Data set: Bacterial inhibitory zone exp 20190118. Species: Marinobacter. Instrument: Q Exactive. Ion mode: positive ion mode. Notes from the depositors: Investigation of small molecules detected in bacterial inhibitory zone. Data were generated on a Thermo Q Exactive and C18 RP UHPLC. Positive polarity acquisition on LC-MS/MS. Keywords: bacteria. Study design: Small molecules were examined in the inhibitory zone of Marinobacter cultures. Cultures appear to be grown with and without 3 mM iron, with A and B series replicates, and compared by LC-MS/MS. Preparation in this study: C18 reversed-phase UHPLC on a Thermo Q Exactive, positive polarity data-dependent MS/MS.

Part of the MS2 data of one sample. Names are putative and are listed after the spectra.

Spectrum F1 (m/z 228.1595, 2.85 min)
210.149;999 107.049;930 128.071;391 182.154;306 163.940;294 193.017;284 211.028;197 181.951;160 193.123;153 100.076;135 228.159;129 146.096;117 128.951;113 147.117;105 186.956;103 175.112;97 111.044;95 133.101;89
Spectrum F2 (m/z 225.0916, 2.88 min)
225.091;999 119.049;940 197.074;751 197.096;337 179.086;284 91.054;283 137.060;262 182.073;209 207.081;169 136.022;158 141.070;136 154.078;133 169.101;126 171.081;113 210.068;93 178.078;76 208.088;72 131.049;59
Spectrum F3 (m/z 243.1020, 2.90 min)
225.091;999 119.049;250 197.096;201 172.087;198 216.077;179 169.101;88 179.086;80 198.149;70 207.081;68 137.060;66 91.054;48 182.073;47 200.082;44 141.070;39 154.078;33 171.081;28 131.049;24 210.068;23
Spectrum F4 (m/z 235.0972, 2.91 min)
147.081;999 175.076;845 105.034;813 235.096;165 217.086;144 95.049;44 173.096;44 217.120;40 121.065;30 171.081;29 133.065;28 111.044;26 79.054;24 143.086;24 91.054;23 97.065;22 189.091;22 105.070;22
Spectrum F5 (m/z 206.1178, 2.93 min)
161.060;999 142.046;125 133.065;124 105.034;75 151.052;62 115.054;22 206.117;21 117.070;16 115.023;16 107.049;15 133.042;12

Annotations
F1 (228.1595): Likely formula C12H21NO3 ([M+H]+, ion C12H22NO3+).
F2 (225.0916): The ion is C15H13O2+.
F3 (243.1020): The ion is C15H15O3+.
F4 (235.0972): Peaks explained: 217.086 C13H13O3+, 175.076 C11H11O2+, 147.081 C10H11O+, 105.034 C7H5O+. Likely formula C13H14O4 ([M+H]+, ion C13H15O4+).
F5 (206.1178): The ion is C12H16NO2+.
